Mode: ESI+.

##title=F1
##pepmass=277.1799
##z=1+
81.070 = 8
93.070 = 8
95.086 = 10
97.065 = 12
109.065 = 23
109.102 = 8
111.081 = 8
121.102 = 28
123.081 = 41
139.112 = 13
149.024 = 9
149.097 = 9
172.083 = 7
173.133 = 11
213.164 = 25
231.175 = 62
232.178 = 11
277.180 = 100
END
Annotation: Ion formula C17H25O3+; adduct and structure open. tR 192 s.
Fragment ions: 81.070 C6H9+ (loss of C11H16O3); 93.070 C7H9+ (loss of C10H16O3); 95.086 C7H11+ (loss of C10H14O3); 97.065 C6H9O+ (loss of C11H16O2); 109.065 C7H9O+ (loss of C10H16O2); 109.102 C8H13+ (loss of C9H12O3); 111.081 C7H11O+ (loss of C10H14O2); 121.102 C9H13+ (loss of C8H12O3); 123.081 C8H11O+ (loss of C9H14O2); 139.112 C9H15O+ (loss of C8H10O2); 149.024 C8H5O3+ (loss of C9H20); 149.097 C10H13O+ (loss of C7H12O2); 173.133 C13H17+ (loss of C4H8O3); 213.164 C16H21+ (loss of CH2O2 + H2O); 231.175 C16H23O+ (loss of CH2O2); 277.180 C17H25O3+ precursor

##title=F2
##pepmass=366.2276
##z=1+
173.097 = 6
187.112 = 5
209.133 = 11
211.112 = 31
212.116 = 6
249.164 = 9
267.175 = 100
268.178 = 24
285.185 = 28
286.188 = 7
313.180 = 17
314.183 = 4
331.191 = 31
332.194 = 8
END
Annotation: C20H32NO5+; most likely C20H28O5 as [M+NH4]+. No structure assigned. tR 191 s.
Fragment ions: 173.097 C12H13O+ (loss of C8H19NO4); 187.112 C13H15O+ (loss of C7H17NO4); 249.164 C19H21+ (loss of CH11NO5); 267.175 C19H23O+ (loss of CH9NO4); 285.185 C19H25O2+ (loss of CH7NO3); 313.180 C20H25O3+ (loss of 2 H2O + NH3); 331.191 C20H27O4+ (loss of H2O + NH3)

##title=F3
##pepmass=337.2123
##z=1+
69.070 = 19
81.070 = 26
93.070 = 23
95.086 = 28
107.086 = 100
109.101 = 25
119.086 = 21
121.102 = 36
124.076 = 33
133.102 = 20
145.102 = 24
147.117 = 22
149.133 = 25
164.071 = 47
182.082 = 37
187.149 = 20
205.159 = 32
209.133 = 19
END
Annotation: Formula only (level 4): C18H28N2O4, [M+H]+. tR 186 s.
Fragment ions: 69.070 C5H9+; 81.070 C6H9+; 93.070 C7H9+; 95.086 C7H11+; 107.086 C8H11+; 109.101 C8H13+; 119.086 C9H11+; 121.102 C9H13+; 124.076 C7H10NO+; 133.102 C10H13+; 145.102 C11H13+ (loss of C7H16N2O4); 147.117 C11H15+ (loss of C7H14N2O4); 149.133 C11H17+ (loss of C7H12N2O4); 164.071 C9H10NO2+ (loss of C9H19NO2); 182.082 C9H12NO3+ (loss of C9H17NO); 187.149 C14H19+ (loss of C4H10N2O4); 205.159 C14H21O+ (loss of C4H8N2O3); 209.133 C16H17+ (loss of C2H12N2O4)

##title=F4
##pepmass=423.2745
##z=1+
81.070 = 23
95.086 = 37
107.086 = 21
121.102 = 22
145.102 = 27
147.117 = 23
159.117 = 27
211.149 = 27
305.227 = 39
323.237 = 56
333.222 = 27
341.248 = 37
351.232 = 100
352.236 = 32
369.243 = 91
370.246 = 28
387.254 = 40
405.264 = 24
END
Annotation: Level 4: C24H39O6+. tR 190 s.
Fragment ions: 81.070 C6H9+; 95.086 C7H11+; 107.086 C8H11+; 121.102 C9H13+; 145.102 C11H13+; 147.117 C11H15+; 159.117 C12H15+; 211.149 C16H19+; 305.227 C23H29+ (loss of CH10O6); 323.237 C23H31O+ (loss of CH8O5); 333.222 C24H29O+ (loss of H10O5); 341.248 C23H33O2+ (loss of CH6O4); 351.232 C24H31O2+ (loss of H8O4); 369.243 C24H33O3+ (loss of 3 H2O); 387.254 C24H35O4+ (loss of 2 H2O); 405.264 C24H37O5+ (loss of H2O)

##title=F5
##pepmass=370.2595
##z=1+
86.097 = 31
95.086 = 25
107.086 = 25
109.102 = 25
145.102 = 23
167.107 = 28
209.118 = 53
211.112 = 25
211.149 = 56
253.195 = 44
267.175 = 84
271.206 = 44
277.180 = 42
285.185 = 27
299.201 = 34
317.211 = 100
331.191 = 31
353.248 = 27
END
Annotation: Ion formula C20H36NO5+; adduct and structure open. tR 191 s.
Fragment ions: 95.086 C7H11+; 107.086 C8H11+; 109.102 C8H13+; 145.102 C11H13+; 167.107 C10H15O2+; 209.118 C12H17O3+ (loss of C8H19NO2); 253.195 C19H25+ (loss of CH11NO5); 267.175 C19H23O+ (loss of CH13NO4); 271.206 C19H27O+ (loss of CH9NO4); 277.180 C17H25O3+ (loss of C3H11NO2); 285.185 C19H25O2+ (loss of CH11NO3); 299.201 C20H27O2+ (loss of H9NO3); 317.211 C20H29O3+ (loss of 2 H2O + NH3)

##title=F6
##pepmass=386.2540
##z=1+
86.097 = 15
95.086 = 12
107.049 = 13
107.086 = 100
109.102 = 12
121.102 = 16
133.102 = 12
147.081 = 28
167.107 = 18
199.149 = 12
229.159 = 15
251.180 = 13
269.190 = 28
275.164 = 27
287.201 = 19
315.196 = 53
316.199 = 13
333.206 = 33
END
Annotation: C20H36NO6+; most likely C20H32O6 as [M+NH4]+. No structure assigned. Likely class: Prenol lipids. tR 186 s.
Fragment ions: 95.086 C7H11+; 107.049 C7H7O+; 107.086 C8H11+; 109.102 C8H13+; 121.102 C9H13+; 133.102 C10H13+; 147.081 C10H11O+; 167.107 C10H15O2+; 199.149 C15H19+ (loss of C5H17NO6); 251.180 C19H23+ (loss of CH13NO6); 269.190 C19H25O+ (loss of CH11NO5); 275.164 C17H23O3+ (loss of C3H13NO3); 287.201 C19H27O2+ (loss of CH9NO4); 315.196 C20H27O3+ (loss of H9NO3); 333.206 C20H29O4+ (loss of 2 H2O + NH3)

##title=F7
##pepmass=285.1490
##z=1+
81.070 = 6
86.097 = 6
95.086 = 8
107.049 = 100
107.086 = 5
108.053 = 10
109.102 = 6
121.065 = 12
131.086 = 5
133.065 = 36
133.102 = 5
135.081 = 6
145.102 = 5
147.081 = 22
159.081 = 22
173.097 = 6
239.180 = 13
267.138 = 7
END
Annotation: Ion formula C18H21O3+; adduct and structure open. tR 188 s.
Fragment ions: 81.070 C6H9+; 95.086 C7H11+ (loss of C11H10O3); 107.049 C7H7O+ (loss of C11H14O2); 107.086 C8H11+ (loss of C10H10O3); 109.102 C8H13+ (loss of C10H8O3); 121.065 C8H9O+ (loss of C10H12O2); 131.086 C10H11+ (loss of C8H10O3); 133.065 C9H9O+ (loss of C9H12O2); 133.102 C10H13+ (loss of C8H8O3); 135.081 C9H11O+ (loss of C9H10O2); 145.102 C11H13+ (loss of C7H8O3); 147.081 C10H11O+ (loss of C8H10O2); 159.081 C11H11O+ (loss of C7H10O2); 173.097 C12H13O+ (loss of C6H8O2); 267.138 C18H19O2+ (loss of H2O)

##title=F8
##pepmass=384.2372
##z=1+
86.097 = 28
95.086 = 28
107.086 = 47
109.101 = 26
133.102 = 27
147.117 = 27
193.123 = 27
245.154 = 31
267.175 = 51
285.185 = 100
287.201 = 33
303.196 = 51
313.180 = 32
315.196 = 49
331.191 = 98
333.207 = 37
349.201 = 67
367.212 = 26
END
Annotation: Ion formula C20H34NO6+; adduct and structure open. tR 190 s.
Fragment ions: 95.086 C7H11+; 107.086 C8H11+; 109.101 C8H13+; 133.102 C10H13+; 147.117 C11H15+; 193.123 C12H17O2+ (loss of C8H17NO4); 267.175 C19H23O+ (loss of CH11NO5); 285.185 C19H25O2+ (loss of CH9NO4); 287.201 C19H27O2+ (loss of CH7NO4); 303.196 C19H27O3+ (loss of CH7NO3); 313.180 C20H25O3+ (loss of H9NO3); 331.191 C20H27O4+ (loss of 2 H2O + NH3); 349.201 C20H29O5+ (loss of H2O + NH3); 367.212 C20H31O6+ (loss of NH3)

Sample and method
Sample origin: Mus musculus
Mass spectrometer: Q-Exactive
Preparation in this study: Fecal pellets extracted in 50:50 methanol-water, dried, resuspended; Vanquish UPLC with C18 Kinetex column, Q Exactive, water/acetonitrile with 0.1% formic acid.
Material: feces
Data set: assorted dataset
